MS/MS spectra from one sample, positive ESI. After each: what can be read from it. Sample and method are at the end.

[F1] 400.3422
400.342	100	C23H46NO4+ precursor
85.029	76	C4H5O2+
283.263	29	C18H35O2+ loss of C5H11NO2
341.267	23
144.103	16	C7H14NO2+
239.234	8
342.269	7
231.078	6
149.010	5
Result: acylcarnitine; CAR 16:0; C23H45NO4; [M+H]+. It comes off at 7.4 min.

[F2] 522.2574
479.216	100	C23H37NaO7P+ loss of C2H5N
477.170	29
480.222	22
184.073	21
461.208	16	C23H35NaO6P+ loss of C2H7NO
341.177	11
522.259	10	C25H42NNaO7P+ precursor
495.186	10
478.176	9
359.258	9	C23H35O3+ loss of C2H7NNaO4P
195.004	8
399.248	8
381.233	7
462.222	6
Result: Composition C25H42NNaO7P+; not identified further. It comes off at 6.5 min.

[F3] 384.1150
252.072	100
162.078	20	C7H8N5+
234.064	16	C11H10N2O4+•
253.074	12
136.059	12
192.052	11	C7H6N5O2+ loss of C7H12O6
220.118	10
206.068	9	C8H8N5O2+ loss of C6H10O6
188.060	7
120.080	7
202.111	6
219.136	6
129.099	4
148.063	4
Result: C14H17N5O8, seen as [M+H]+. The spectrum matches S-N6-succinyladenosine, O=C(O)CC(Nc1ncnc2c1ncn2C1OC(CO)C(O)C1O)C(=O)O (MSI level 2). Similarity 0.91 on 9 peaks. It comes off at 0.6 min.

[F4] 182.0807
91.054	100	C7H7+ benzyl/tropylium
136.075	91	C8H10NO+ tyrosine immonium
119.049	69	C8H7O+ loss of CH5NO2
123.044	58	C7H7O2+ loss of C2H5NO
95.049	43	C6H7O+ loss of C3H5NO2
107.049	21	C7H7O+ hydroxybenzyl
105.045	16
118.065	11	C8H8N+ loss of CH2O2 + H2O
137.079	9
147.044	9	C9H7O2+ loss of H2O + NH3
92.058	8
120.052	6
109.066	5	C7H9O+ loss of C2H3NO2
124.049	5
Result: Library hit: Tyrosine; C9H11NO3; [M+H]+; NC(Cc1ccc(O)cc1)C(=O)O. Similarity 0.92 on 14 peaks. It comes off at 0.4 min.

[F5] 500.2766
359.258	100	C23H35O3+ loss of C2H8NO4P
360.261	31
119.085	14	C9H11+
131.085	13	C10H11+
145.101	11	C11H13+
121.101	11	C9H13+
107.085	11	C8H11+
201.163	10	C15H21+
328.264	10	C22H34NO+ loss of C3H9O6P
159.116	10	C12H15+
93.070	10	C7H9+
105.071	9	C8H9+
133.101	9	C10H13+
91.055	9	C7H7+
Result: lysophosphatidylethanolamine; LPE 20:5; C25H42NO7P; [M+H]+. The chain is known only by its carbons and double bonds. It comes off at 6.4 min.

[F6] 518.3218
459.248	100	C21H41NaO7P+ loss of C3H9N
104.107	38	C5H14NO+
460.251	28
313.273	20	C19H37O3+
146.981	16	C2H5NaO4P+
518.321	14
478.328	11
314.278	6
184.072	6
515.311	4
485.776	4
461.255	4
86.097	4	C5H12N+
415.222	3	C19H37NaO6P+ loss of C5H13NO
Result: C24H50NO7P, [M+Na]+: LPC 16:0 or an isomer (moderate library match). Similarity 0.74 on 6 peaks. It comes off at 7.0 min.

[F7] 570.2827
385.274	100	C25H37O3+ loss of C3H8NO6P
173.021	38	C3H10O6P+
184.072	29
386.277	27
98.985	25	H4O4P+
88.040	23
155.010	17	C3H8O5P+
131.086	17	C10H11+
145.101	16	C11H13+
106.050	14	C3H8NO3+
133.102	13	C10H13+
119.085	12	C9H11+
159.117	12	C12H15+
398.270	10	C25H36NO3+ loss of C3H9O6P
Result: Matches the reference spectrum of LPS 22:6: C28H44NO9P, ion [M+H]+. It comes off at 6.7 min.

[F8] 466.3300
294.315	100	C20H40N+ loss of C3H9O6P
295.319	26
312.325	20	C20H42NO+ loss of C3H7O5P
466.329	16	C23H49NO6P+ precursor
133.087	12
89.061	9
392.288	9
313.335	7
155.010	7	C3H8O5P+
448.318	7	C23H47NO5P+ loss of H2O
177.114	5
98.985	5	H4O4P+
283.173	4
93.069	3
Result: C23H49NO6P+; most likely C23H48NO6P as [M+H]+. No structure assigned. Class: Glycerophospholipids. It comes off at 7.8 min.
Structure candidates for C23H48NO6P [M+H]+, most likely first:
  CCCCCCCCC=CCCCCCCCCNCCOP(=O)(O)OCC(O)CO (in silico): 9%
  not listed: 91%

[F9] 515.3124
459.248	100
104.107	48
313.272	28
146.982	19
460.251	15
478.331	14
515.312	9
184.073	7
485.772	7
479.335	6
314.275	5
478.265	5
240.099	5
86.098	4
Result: Unknown. It comes off at 7.0 min.

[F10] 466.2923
184.073	100	C5H15NO4P+
104.108	28
466.291	15	C22H45NO7P+ precursor
125.001	10	C2H6O4P+
185.079	8
283.227	7	C17H31O3+ loss of C5H14NO4P
258.106	5
166.063	4	C5H13NO3P+
86.100	4
280.993	3
Result: LPC 14:1, C22H44NO7P, [M+H]+; lysophosphatidylcholine by its class-specific fragments. It comes off at 6.0 min.

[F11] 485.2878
313.274	100	C19H37O3+ loss of C3H9O6P
314.277	26
155.011	11	C3H8O5P+
98.984	5
104.108	4
184.075	4
239.239	3
173.020	3	C3H10O6P+
247.058	3	C6H16O8P+
313.216	3
423.223	3
Result: C22H45O9P, seen as [M+H]+: LPG 16:0. The spectrum gives chain length, not branching or attachment site. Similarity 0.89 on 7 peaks. It comes off at 7.1 min.

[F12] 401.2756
185.164	100	C10H21N2O+
86.097	98	C5H12N+
213.160	34	C11H21N2O2+ loss of C8H16N2O3
189.124	34	C8H17N2O3+
129.102	13	C6H13N2O+
186.168	10
72.083	10
110.070	8
87.101	7
116.071	4	C5H10NO2+
159.091	3
214.163	3
143.118	3
190.128	3
Result: C19H37N4O5+; most likely C19H36N4O5 as [M+H]+. No structure assigned. It comes off at 3.4 min.

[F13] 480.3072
184.073	100	C5H15NO4P+
104.107	86	C5H14NO+
125.000	22	C2H6O4P+
86.097	10	C5H12N+
185.077	4
105.110	4
166.062	3
339.290	2
Result: Lipid: LPC 15:1 (C23H46NO7P, [M+H]+). It comes off at 7.2 min.

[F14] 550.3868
184.073	100	C5H15NO4P+
550.387	28	C28H57NO7P+ precursor
104.107	21	C5H14NO+
185.077	6
125.000	5	C2H6O4P+
532.376	5	C28H55NO6P+ loss of H2O
367.320	5	C23H43O3+ loss of C5H14NO4P
86.098	3
258.111	3
Result: Lipid: LPC 20:1 (C28H56NO7P, [M+H]+). It comes off at 7.8 min.

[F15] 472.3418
472.343	100	C29H46NO4+ precursor
85.029	16	C4H5O2+
144.100	15
133.101	8	C10H13+
145.102	8
119.086	8	C9H11+
107.085	7	C8H11+
131.086	7	C10H11+
159.116	6	C12H15+
93.071	6	C7H9+
135.116	5
95.086	4	C7H11+
105.069	4
79.056	4
Result: Composition C29H46NO4+; not identified further. It comes off at 7.1 min.

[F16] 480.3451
184.073	100	C5H15NO4P+
104.107	94	C5H14NO+
480.344	83	C24H51NO6P+ precursor
124.999	32	C2H6O4P+
86.097	10	C5H12N+
185.076	7
105.111	6
166.063	5	C5H13NO3P+
168.076	3
199.035	3
98.985	2
181.025	2
Result: Composition C24H51NO6P+; not identified further. It comes off at 6.9 min.

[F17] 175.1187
70.066	100
130.097	24	C5H12N3O+ loss of CH3NO
116.071	17	C5H10NO2+ loss of CH5N3
175.118	7	C6H15N4O2+ precursor
72.081	6	C4H10N+ loss of C2H5N3O2
71.070	5
98.061	4
158.091	4
60.059	4
112.085	4
71.052	3
84.081	3
88.076	2
Result: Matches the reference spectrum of Arginine. Formula C6H14N4O2, ion [M+H]+, structure N=C(N)NCCCC(N)C(=O)O. Stereochemistry is not determined. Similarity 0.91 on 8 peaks. It comes off at 0.2 min.

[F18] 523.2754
185.164	100	C10H21N2O+
293.112	75	C14H17N2O5+
182.080	56	C7H10N4O2+•
247.108	53	C13H15N2O3+
213.160	42	C11H21N2O2+
86.097	30	C5H12N+
136.076	27	C8H10NO+
165.053	19	C7H7N3O2+•
243.135	15
311.124	14	C14H19N2O6+
215.139	14	C10H19N2O3+
294.117	14
186.168	11
342.199	9
Result: C25H39N4O8+; most likely C25H38N4O8 as [M+H]+. No structure assigned. It comes off at 3.3 min.
Structure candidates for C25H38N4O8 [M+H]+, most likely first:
  CC(C)CC(NC(=O)C(N)C(C)C)C(=O)NC(CCC(=O)O)C(=O)NC(Cc1ccc(O)cc1)C(=O)O (in silico): 15%
  not listed: 85%

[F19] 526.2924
385.273	100	C25H37O3+ loss of C2H8NO4P
386.277	32
354.276	29
131.085	13	C10H11+
145.101	12	C11H13+
133.100	12
119.086	10	C9H11+
481.232	10
107.086	9	C8H11+
117.069	9	C9H9+
105.069	9	C8H9+
91.056	8
173.022	8
93.071	8
Result: LPE 22:6, C27H44NO7P, [M+H]+; lysophosphatidylethanolamine by its class-specific fragments. The chain is known only by its carbons and double bonds. It comes off at 6.8 min.

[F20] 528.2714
387.253	100	C24H35O4+ loss of C2H8NO4P
385.274	93	C25H37O3+ loss of CH6NO5P
103.039	40	C4H7O3+
388.256	39
157.050	32	C7H9O4+
386.281	28
131.085	26	C10H11+
145.101	26	C11H13+
159.118	22	C12H15+
91.056	19
328.260	19
117.069	19
201.163	17
147.116	16
Result: Composition C26H43NO8P+; not identified further. It comes off at 6.7 min.

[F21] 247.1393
142.086	100	C7H12NO2+ loss of C2H7N3O2
130.097	38	C5H12N3O+ loss of C4H7NO3
98.097	13	C6H12N+ loss of C3H7N3O4
247.140	9	C9H19N4O4+ precursor
114.092	9
175.119	8	C6H15N4O2+ loss of C3H4O2
143.089	6
188.092	6	C8H14NO4+ loss of CH5N3
116.070	6	C5H10NO2+ loss of C4H9N3O2
158.092	5	C6H12N3O2+ loss of C3H7NO2
70.067	5
144.101	3	C7H14NO2+ loss of C2H5N3O2
141.102	3	C7H13N2O+ loss of C2H6N2O3
96.080	3
Result: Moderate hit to Octopine, CC(NC(CCCN=C(N)N)C(=O)O)C(=O)O; C9H18N4O4 as [M+H]+. The formula is firmer than the structure. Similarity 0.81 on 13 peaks. It comes off at 0.3 min.

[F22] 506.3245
184.073	100	C5H15NO4P+
104.107	43	C5H14NO+
365.301	21
125.000	19	C2H6O4P+
86.098	8
105.110	7
327.292	5
185.074	5
258.107	5
Result: Composition C25H49NO7P+; not identified further. Class: Glycerophospholipids. It comes off at 7.3 min.

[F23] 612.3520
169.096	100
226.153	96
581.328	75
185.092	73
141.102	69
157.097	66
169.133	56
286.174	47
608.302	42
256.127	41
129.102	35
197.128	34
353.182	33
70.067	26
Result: No annotation. It comes off at 3.5 min.

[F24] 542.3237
184.073	100	C5H15NO4P+
542.324	24	C28H49NO7P+ precursor
104.107	20	C5H14NO+
185.077	7
125.000	6	C2H6O4P+
524.313	5	C28H47NO6P+ loss of H2O
86.098	3
258.110	3
Result: Lipid: LPC 20:5 (C28H48NO7P, [M+H]+). The chain is known only by its carbons and double bonds. It comes off at 6.5 min.

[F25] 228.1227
182.117	100	C10H16NO2+ loss of CH2O2
126.055	88	C6H8NO2+ loss of C5H10O2
140.071	83	C7H10NO2+ loss of C4H8O2
138.055	19	C7H8NO2+ loss of C4H10O2
98.061	16	C5H8NO+ loss of C6H10O3
140.108	14	C8H14NO+ loss of C3H4O3
122.097	11	C8H12N+ loss of C3H6O4
164.107	11	C10H14NO+ loss of CH2O2 + H2O
114.057	11
139.059	9
108.040	8
183.117	8
122.062	8
167.021	7
Result: C11H18NO4+; most likely C11H17NO4 as [M+H]+. No structure assigned. It comes off at 4.1 min.

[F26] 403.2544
143.117	100	C7H15N2O+
86.097	25	C5H12N+
171.112	19	C8H15N2O2+
233.146	13
144.119	10
129.102	8	C6H13N2O+
215.140	8
159.094	7
173.130	7
120.066	7	C4H10NO3+
120.080	6
130.065	5	C9H8N+
110.072	5	C5H8N3+
217.119	5	C9H17N2O4+ loss of C9H18N2O2
Result: C18H35N4O6+; most likely C18H34N4O6 as [M+H]+. No structure assigned. It comes off at 3.3 min.

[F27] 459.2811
171.149	100	C9H19N2O+
243.134	93	C11H19N2O4+
197.129	43	C10H17N2O2+
199.144	40	C10H19N2O2+
201.122	29
229.118	27	C10H17N2O4+
132.102	22	C6H14NO2+
261.142	19
244.136	15
72.083	13
86.097	11	C5H12N+
102.054	10	C4H8NO2+
200.153	8
172.151	7
Result: C21H39N4O7+; most likely C21H38N4O7 as [M+H]+. No structure assigned. It comes off at 3.6 min.
Structure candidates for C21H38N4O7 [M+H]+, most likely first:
  CC(C)CC(NC(=O)C(CCC(=O)O)NC(=O)C(NC(=O)C(N)C(C)C)C(C)C)C(=O)O (in silico): 13%
  CCC(C)C(NC(=O)C(CCC(=O)O)NC(=O)C(NC(=O)C(N)C(C)C)C(C)C)C(=O)O (in silico): 3%
  not listed: 84%

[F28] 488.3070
173.129	100	C8H17N2O2+
201.123	74	C9H17N2O3+
185.164	25	C10H21N2O+
300.192	24	C14H26N3O4+ loss of C8H16N2O3
86.098	13
213.159	13
189.124	12	C8H17N2O3+
174.131	10
202.126	8
288.190	5
186.168	5
301.192	4
72.082	3
129.102	3
Result: C22H42N5O7+; most likely C22H41N5O7 as [M+H]+. No structure assigned. It comes off at 3.6 min.

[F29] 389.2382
143.118	100	C7H15N2O+
86.098	41
219.135	27	C9H19N2O4+ loss of C8H14N2O2
129.101	19
171.112	18	C8H15N2O2+
110.070	10
120.081	9	C8H10N+
144.120	8
136.077	7
116.070	6	C5H10NO2+
157.112	6
155.080	5
Result: C17H33N4O6+; most likely C17H32N4O6 as [M+H]+. No structure assigned. It comes off at 3.2 min.

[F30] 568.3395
184.073	100	C5H15NO4P+
568.340	25	C30H51NO7P+ precursor
104.107	21	C5H14NO+
185.076	6
125.000	6	C2H6O4P+
550.329	5	C30H49NO6P+ loss of H2O
86.097	4
258.109	3
Result: LPC 22:6, C30H50NO7P, [M+H]+; lysophosphatidylcholine by its class-specific fragments. The chain is known only by its carbons and double bonds. It comes off at 6.8 min.

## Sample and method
Source given for the study: food metagenome
MS platform: maXis
Extract: ethanol
Material: squid (tentacle 17)
Method: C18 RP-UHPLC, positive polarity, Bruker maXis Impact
Treatment: raw
Title: GFOP - Food - Plate5 meat
